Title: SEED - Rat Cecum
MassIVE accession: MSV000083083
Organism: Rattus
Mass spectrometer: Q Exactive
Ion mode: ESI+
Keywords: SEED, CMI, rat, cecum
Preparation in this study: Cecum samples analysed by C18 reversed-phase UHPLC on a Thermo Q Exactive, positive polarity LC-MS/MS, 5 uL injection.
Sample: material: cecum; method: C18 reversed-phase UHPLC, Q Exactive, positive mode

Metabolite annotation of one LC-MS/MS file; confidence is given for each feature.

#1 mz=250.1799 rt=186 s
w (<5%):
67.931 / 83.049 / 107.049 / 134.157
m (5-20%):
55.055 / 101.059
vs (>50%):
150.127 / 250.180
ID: Ion formula C15H24NO2+; adduct and structure open.
Peak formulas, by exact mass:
  55.055 = C4H7+
  83.049 = C5H7O+
  101.059 = C5H9O2+
  107.049 = C7H7O+
  150.127 = C10H16N+
  250.180 = precursor

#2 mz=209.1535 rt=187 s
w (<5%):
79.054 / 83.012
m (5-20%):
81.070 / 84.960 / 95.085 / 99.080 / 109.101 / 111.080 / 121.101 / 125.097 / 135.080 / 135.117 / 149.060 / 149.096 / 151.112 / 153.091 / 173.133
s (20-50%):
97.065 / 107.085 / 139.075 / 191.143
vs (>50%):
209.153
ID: Ion formula C13H21O2+; adduct and structure open.
Peak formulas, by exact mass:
  79.054 = C6H7+
  81.070 = C6H9+
  83.012 = C4H3O2+
  95.085 = C7H11+
  97.065 = C6H9O+
  99.080 = C6H11O+
  107.085 = C8H11+
  109.101 = C8H13+
  111.080 = C7H11O+ (C6H10O lost)
  121.101 = C9H13+ (C4H8O2 lost)
  125.097 = C8H13O+ (C5H8O lost)
  135.080 = C9H11O+ (C4H10O lost)
  135.117 = C10H15+ (C3H6O2 lost)
  139.075 = C8H11O2+ (C5H10 lost)
  149.096 = C10H13O+ (C3H8O lost)
  151.112 = C10H15O+ (C3H6O lost)
  153.091 = C9H13O2+ (C4H8 lost)
  173.133 = C13H17+ (2 H2O lost)
  191.143 = C13H19O+ (H2O lost)
  209.153 = precursor

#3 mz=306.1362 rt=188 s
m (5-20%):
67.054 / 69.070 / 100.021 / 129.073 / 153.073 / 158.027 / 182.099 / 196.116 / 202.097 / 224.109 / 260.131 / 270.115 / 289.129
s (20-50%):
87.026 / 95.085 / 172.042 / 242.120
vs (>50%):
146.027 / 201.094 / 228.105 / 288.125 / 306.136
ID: Ion C13H24NO5S+, likely [M+H]+ of C13H23NO5S; structure open. Likely class: Carboxylic acids and derivatives.
Peak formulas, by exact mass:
  67.054 = C5H7+
  69.070 = C5H9+
  87.026 = C4H7S+
  95.085 = C7H11+
  100.021 = C4H6NS+
  129.073 = C7H13S+
  146.027 = C5H8NO2S+
  153.073 = C9H13S+
  158.027 = C6H8NO2S+
  172.042 = C7H10NO2S+
  182.099 = C10H16NS+
  196.116 = C11H18NS+
  201.094 = C10H17O2S+
  224.109 = C12H18NOS+ (CH6O4 lost)
  228.105 = C11H18NO2S+ (C2H6O3 lost)
  242.120 = C12H20NO2S+ (CH2O2 + H2O lost)
  260.131 = C12H22NO3S+ (CH2O2 lost)
  270.115 = C13H20NO3S+ (2 H2O lost)
  288.125 = C13H22NO4S+ (H2O lost)
  306.136 = precursor

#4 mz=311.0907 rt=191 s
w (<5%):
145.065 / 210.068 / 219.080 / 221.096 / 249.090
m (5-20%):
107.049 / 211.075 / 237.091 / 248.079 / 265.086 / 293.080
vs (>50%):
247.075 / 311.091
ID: Ion C18H15O5+, likely [M+H]+ of C18H14O5; structure open.
Peak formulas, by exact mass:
  107.049 = C7H7O+
  145.065 = C10H9O+
  211.075 = C14H11O2+
  219.080 = C16H11O+ (C2H4O4 lost)
  221.096 = C16H13O+ (C2H2O4 lost)
  237.091 = C16H13O2+ (C2H2O3 lost)
  247.075 = C17H11O2+ (CH2O2 + H2O lost)
  265.086 = C17H13O3+ (CH2O2 lost)
  293.080 = C18H13O4+ (H2O lost)
  311.091 = precursor

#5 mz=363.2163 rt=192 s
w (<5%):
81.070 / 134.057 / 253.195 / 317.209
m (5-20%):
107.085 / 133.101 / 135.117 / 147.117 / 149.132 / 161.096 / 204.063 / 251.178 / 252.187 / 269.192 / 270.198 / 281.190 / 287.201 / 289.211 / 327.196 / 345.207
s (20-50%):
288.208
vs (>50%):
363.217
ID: Ion C21H31O5+, likely [M+H]+ of C21H30O5; structure open.
Peak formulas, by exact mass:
  81.070 = C6H9+
  107.085 = C8H11+
  133.101 = C10H13+
  135.117 = C10H15+
  147.117 = C11H15+
  149.132 = C11H17+
  161.096 = C11H13O+
  251.178 = C19H23+
  252.187 = C19H24+•
  253.195 = C19H25+
  270.198 = C19H26O+•
  281.190 = C20H25O+ (CH6O4 lost)
  287.201 = C19H27O2+ (C2H4O3 lost)
  288.208 = C19H28O2+•
  327.196 = C21H27O3+ (2 H2O lost)
  345.207 = C21H29O4+ (H2O lost)
  363.217 = precursor
Structure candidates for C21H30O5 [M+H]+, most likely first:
  0.24 CC12CCC3C(CCC4=CC(=O)CC(O)C43C)C1CCC2C(=O)C(O)O
  0.03 CC12CCC(O)CC1CCC1C2C(=O)CC2(C)C1CCC2(O)C(=O)C=O (in silico)
  0.73 none of these

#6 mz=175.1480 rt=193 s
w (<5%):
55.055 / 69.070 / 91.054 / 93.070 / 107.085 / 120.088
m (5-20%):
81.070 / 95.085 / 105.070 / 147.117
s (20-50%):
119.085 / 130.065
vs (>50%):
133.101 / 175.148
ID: Ion formula C13H19+; adduct and structure open.
Peak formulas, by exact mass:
  69.070 = C5H9+
  81.070 = C6H9+ (C7H10 lost)
  91.054 = C7H7+ (C6H12 lost)
  95.085 = C7H11+ (C6H8 lost)
  105.070 = C8H9+ (C5H10 lost)
  107.085 = C8H11+ (C5H8 lost)
  119.085 = C9H11+ (C4H8 lost)
  133.101 = C10H13+ (C3H6 lost)
  147.117 = C11H15+ (C2H4 lost)
  175.148 = precursor

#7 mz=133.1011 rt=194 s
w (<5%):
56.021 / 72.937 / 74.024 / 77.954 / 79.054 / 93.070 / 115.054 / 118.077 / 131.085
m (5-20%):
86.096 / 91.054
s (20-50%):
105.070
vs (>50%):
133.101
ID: Precursor ion composition C10H13+; no structure assigned. Co-elutes with 6, which gives this ion as a fragment: possibly formed in the source.
Peak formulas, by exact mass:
  91.054 = C7H7+ (C3H6 lost)
  105.070 = C8H9+ (C2H4 lost)
  133.101 = precursor

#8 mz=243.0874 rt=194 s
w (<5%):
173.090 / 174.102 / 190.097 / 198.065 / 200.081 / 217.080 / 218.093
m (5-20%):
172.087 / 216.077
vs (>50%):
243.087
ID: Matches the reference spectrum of lumichrome. Formula C12H10N4O2, ion [M+H]+, structure Cc1cc2nc3[nH]c(=O)[nH]c(=O)c3nc2cc1C. Belongs to Organoheterocyclic compounds / Pteridines and derivatives.
Peak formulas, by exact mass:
  172.087 = C10H10N3+ (C2HNO2 lost)
  198.065 = C11H8N3O+ (CH3NO lost)
  200.081 = C11H10N3O+ (HNCO lost)
  216.077 = C11H10N3O2+ (HCN lost)
  243.087 = precursor

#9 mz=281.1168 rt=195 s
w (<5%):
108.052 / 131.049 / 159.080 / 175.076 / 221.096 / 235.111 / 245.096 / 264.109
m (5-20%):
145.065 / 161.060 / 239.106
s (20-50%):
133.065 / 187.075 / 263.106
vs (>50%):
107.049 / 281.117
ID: Ion formula C18H17O3+; adduct and structure open.
Peak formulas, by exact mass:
  107.049 = C7H7O+
  133.065 = C9H9O+
  145.065 = C10H9O+
  161.060 = C10H9O2+
  187.075 = C12H11O2+ (C6H6O lost)
  239.106 = C16H15O2+ (C2H2O lost)
  263.106 = C18H15O2+ (H2O lost)
  281.117 = precursor

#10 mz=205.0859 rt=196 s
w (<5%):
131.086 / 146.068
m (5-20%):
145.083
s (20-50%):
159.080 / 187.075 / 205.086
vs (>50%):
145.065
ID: Ion formula C12H13O3+; adduct and structure open.
Peak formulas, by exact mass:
  145.065 = C10H9O+ (C2H4O2 lost)
  159.080 = C11H11O+ (CH2O2 lost)
  187.075 = C12H11O2+ (H2O lost)
  205.086 = precursor

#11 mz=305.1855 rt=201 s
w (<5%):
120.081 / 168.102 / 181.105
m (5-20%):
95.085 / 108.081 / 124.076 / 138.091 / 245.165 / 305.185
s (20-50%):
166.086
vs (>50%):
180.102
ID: Ion formula C17H25N2O3+; adduct and structure open.
Peak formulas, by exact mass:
  95.085 = C7H11+
  108.081 = C7H10N+
  124.076 = C7H10NO+
  138.091 = C8H12NO+
  166.086 = C9H12NO2+
  168.102 = C9H14NO2+
  180.102 = C10H14NO2+
  245.165 = C15H21N2O+ (C2H4O2 lost)
  305.185 = precursor

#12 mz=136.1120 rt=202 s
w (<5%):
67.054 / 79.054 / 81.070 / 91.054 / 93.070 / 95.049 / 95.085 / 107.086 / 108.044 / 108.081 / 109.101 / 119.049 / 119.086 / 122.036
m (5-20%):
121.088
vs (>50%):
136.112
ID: Ion formula C9H14N+; adduct and structure open.
Peak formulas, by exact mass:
  67.054 = C5H7+ (C4H7N lost)
  79.054 = C6H7+ (C3H7N lost)
  81.070 = C6H9+ (C3H5N lost)
  91.054 = C7H7+ (C2H7N lost)
  93.070 = C7H9+ (C2H5N lost)
  95.085 = C7H11+ (C2H3N lost)
  107.086 = C8H11+ (CH3N lost)
  108.081 = C7H10N+ (C2H4 lost)
  109.101 = C8H13+ (HCN lost)
  119.086 = C9H11+ (NH3 lost)
  121.088 = C8H11N+•
  136.112 = precursor

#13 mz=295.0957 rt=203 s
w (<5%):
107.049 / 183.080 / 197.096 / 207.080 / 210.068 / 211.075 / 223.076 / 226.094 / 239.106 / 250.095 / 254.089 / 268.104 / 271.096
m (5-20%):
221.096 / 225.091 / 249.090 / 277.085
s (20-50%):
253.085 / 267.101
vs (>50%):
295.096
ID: Ion formula C18H15O4+; adduct and structure open.
Peak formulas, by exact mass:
  107.049 = C7H7O+
  183.080 = C13H11O+
  207.080 = C15H11O+ (C3H4O3 lost)
  211.075 = C14H11O2+ (C4H4O2 lost)
  221.096 = C16H13O+ (C2H2O3 lost)
  225.091 = C15H13O2+ (C3H2O2 lost)
  239.106 = C16H15O2+ (C2O2 lost)
  249.090 = C17H13O2+ (CH2O2 lost)
  253.085 = C16H13O3+ (C2H2O lost)
  267.101 = C17H15O3+ (CO lost)
  277.085 = C18H13O3+ (H2O lost)
  295.096 = precursor

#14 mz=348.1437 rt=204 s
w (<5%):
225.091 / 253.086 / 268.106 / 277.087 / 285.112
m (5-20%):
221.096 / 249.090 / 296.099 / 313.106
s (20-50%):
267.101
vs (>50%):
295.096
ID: Ion formula C18H22NO6+; adduct and structure open.
Peak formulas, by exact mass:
  221.096 = C16H13O+
  225.091 = C15H13O2+
  249.090 = C17H13O2+ (CH9NO4 lost)
  267.101 = C17H15O3+ (CH7NO3 lost)
  295.096 = C18H15O4+ (2 H2O + NH3 lost)
  313.106 = C18H17O5+ (H2O + NH3 lost)

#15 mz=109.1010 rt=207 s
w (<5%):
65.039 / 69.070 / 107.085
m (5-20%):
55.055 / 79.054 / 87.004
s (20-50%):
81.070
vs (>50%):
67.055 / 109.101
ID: Ion formula C8H13+; adduct and structure open.
Peak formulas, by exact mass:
  55.055 = C4H7+ (C4H6 lost)
  67.055 = C5H7+ (C3H6 lost)
  69.070 = C5H9+ (C3H4 lost)
  79.054 = C6H7+ (C2H6 lost)
  81.070 = C6H9+ (C2H4 lost)
  109.101 = precursor

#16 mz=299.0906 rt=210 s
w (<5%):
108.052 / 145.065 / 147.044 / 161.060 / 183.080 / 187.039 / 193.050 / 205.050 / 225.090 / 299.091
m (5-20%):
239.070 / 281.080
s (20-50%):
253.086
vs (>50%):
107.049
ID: Ion formula C17H15O5+; adduct and structure open.
Peak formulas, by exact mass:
  107.049 = C7H7O+
  161.060 = C10H9O2+
  187.039 = C11H7O3+
  193.050 = C10H9O4+
  205.050 = C11H9O4+ (C6H6O lost)
  239.070 = C15H11O3+ (C2H4O2 lost)
  253.086 = C16H13O3+ (CH2O2 lost)
  281.080 = C17H13O4+ (H2O lost)
  299.091 = precursor

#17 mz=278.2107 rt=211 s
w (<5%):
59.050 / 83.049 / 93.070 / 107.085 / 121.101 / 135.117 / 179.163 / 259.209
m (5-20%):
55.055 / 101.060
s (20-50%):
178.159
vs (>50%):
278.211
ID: Ion formula C17H28NO2+; adduct and structure open.
Peak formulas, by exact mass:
  55.055 = C4H7+
  83.049 = C5H7O+
  101.060 = C5H9O2+
  178.159 = C12H20N+
  278.211 = precursor

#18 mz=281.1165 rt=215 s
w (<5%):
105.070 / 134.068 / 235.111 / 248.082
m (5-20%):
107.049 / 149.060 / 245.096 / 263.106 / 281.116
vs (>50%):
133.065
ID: Ion formula C18H17O3+; adduct and structure open. Likely class: Furanoid lignans.
Peak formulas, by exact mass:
  105.070 = C8H9+
  107.049 = C7H7O+
  133.065 = C9H9O+
  149.060 = C9H9O2+
  245.096 = C18H13O+ (2 H2O lost)
  263.106 = C18H15O2+ (H2O lost)
  281.116 = precursor
Structure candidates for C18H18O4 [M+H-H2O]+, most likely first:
  0.30 Enterolactone, O=C1OCC(Cc2cccc(O)c2)C1Cc1cccc(O)c1
  0.70 none of these

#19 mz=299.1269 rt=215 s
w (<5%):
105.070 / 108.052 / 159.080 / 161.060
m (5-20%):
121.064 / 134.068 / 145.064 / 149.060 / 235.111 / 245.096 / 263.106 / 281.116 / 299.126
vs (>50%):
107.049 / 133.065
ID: Level 2: Enterolactone | C18H18O4 | [M+H]+ | O=C1OCC(Cc2cccc(O)c2)C1Cc1cccc(O)c1 Regioisomers cannot be ruled out by MS2. Compound class: Lignans, neolignans and related compounds > Furanoid lignans.
Peak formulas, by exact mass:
  105.070 = C8H9+
  107.049 = C7H7O+ (piece *Cc1cccc(O)c1)
  121.064 = C8H9O+
  133.065 = C9H9O+
  145.064 = C10H9O+
  149.060 = C9H9O2+
  159.080 = C11H11O+
  161.060 = C10H9O2+
  235.111 = C17H15O+ (CH2O2 + H2O lost)
  245.096 = C18H13O+ (3 H2O lost)
  263.106 = C18H15O2+ (2 H2O lost)
  281.116 = C18H17O3+ (H2O lost)
  299.126 = precursor

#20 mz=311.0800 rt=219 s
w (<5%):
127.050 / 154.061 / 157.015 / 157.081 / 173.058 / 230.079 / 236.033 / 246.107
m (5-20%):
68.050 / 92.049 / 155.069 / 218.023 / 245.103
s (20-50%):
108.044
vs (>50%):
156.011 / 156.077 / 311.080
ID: Level 2: Sulfadimethoxine | C12H14N4O4S | [M+H]+ | COc1cc(NS(=O)(=O)c2ccc(N)cc2)nc(OC)n1 The isomer Sulfadoxine (COc1ncnc(NS(=O)(=O)c2ccc(N)cc2)c1OC) fits about as well. Compound class: Benzenoids > Benzene and substituted derivatives.
Peak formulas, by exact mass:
  92.049 = C6H6N+
  108.044 = C6H6NO+
  127.050 = C5H7N2O2+
  154.061 = C6H8N3O2+
  156.011 = C6H6NO2S+
  156.077 = C6H10N3O2+
  218.023 = C6H8N3O4S+ (C6H7N lost)
  245.103 = C12H13N4O2+ (H2O2S lost)
  311.080 = precursor

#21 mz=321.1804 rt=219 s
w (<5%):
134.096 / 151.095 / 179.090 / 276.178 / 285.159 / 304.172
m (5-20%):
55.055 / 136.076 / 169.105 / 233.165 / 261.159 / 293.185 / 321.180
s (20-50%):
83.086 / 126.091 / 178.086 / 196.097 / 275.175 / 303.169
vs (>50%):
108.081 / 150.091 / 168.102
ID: Ion C17H25N2O4+, likely [M+H]+ of C17H24N2O4; structure open.
Peak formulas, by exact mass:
  55.055 = C4H7+
  83.086 = C6H11+
  108.081 = C7H10N+
  126.091 = C7H12NO+
  136.076 = C8H10NO+
  150.091 = C9H12NO+
  168.102 = C9H14NO2+
  178.086 = C10H12NO2+
  196.097 = C10H14NO3+
  233.165 = C14H21N2O+ (C3H4O3 lost)
  261.159 = C15H21N2O2+ (C2H4O2 lost)
  275.175 = C16H23N2O2+ (CH2O2 lost)
  293.185 = C16H25N2O3+ (CO lost)
  303.169 = C17H23N2O3+ (H2O lost)
  321.180 = precursor

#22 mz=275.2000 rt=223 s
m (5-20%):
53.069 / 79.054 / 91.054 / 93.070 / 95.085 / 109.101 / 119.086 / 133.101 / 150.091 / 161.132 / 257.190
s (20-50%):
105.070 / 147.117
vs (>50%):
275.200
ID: Ion formula C18H27O2+; adduct and structure open. Likely class: Fatty Acyls.
Peak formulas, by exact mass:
  79.054 = C6H7+
  91.054 = C7H7+
  93.070 = C7H9+
  95.085 = C7H11+
  105.070 = C8H9+
  109.101 = C8H13+
  119.086 = C9H11+
  133.101 = C10H13+
  147.117 = C11H15+
  161.132 = C12H17+
  257.190 = C18H25O+ (H2O lost)
  275.200 = precursor

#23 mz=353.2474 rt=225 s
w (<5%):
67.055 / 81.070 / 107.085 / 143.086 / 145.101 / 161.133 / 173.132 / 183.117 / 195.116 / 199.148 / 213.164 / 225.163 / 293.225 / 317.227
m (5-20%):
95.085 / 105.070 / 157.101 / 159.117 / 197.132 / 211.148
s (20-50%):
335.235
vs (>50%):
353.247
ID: Ion formula C24H33O2+; adduct and structure open. Likely class: Steroids and steroid derivatives.
Peak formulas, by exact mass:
  67.055 = C5H7+
  81.070 = C6H9+
  95.085 = C7H11+
  105.070 = C8H9+
  107.085 = C8H11+
  143.086 = C11H11+
  145.101 = C11H13+
  157.101 = C12H13+
  159.117 = C12H15+
  161.133 = C12H17+
  173.132 = C13H17+
  183.117 = C14H15+
  195.116 = C15H15+
  197.132 = C15H17+
  199.148 = C15H19+
  211.148 = C16H19+
  213.164 = C16H21+
  225.163 = C17H21+
  293.225 = C22H29+ (C2H4O2 lost)
  317.227 = C24H29+ (2 H2O lost)
  335.235 = C24H31O+ (H2O lost)
  353.247 = precursor

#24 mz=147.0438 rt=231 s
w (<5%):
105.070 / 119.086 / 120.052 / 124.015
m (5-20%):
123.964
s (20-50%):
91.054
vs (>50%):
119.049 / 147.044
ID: Ion formula C9H7O2+; adduct and structure open.
Peak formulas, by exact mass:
  91.054 = C7H7+ (C2O2 lost)
  119.049 = C8H7O+ (CO lost)
  147.044 = precursor

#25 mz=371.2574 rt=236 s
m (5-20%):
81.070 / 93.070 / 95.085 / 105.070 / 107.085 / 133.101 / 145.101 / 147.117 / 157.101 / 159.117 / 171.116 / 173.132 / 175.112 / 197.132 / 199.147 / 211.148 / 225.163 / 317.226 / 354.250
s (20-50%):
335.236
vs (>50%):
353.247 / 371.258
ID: Ion formula C24H35O3+; adduct and structure open. Likely class: Steroids and steroid derivatives.
Peak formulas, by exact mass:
  81.070 = C6H9+
  93.070 = C7H9+
  95.085 = C7H11+
  105.070 = C8H9+
  107.085 = C8H11+
  133.101 = C10H13+
  145.101 = C11H13+
  147.117 = C11H15+
  157.101 = C12H13+
  159.117 = C12H15+
  171.116 = C13H15+
  173.132 = C13H17+
  175.112 = C12H15O+
  197.132 = C15H17+
  199.147 = C15H19+
  211.148 = C16H19+
  225.163 = C17H21+
  317.226 = C24H29+ (3 H2O lost)
  335.236 = C24H31O+ (2 H2O lost)
  353.247 = C24H33O2+ (H2O lost)
  371.258 = precursor
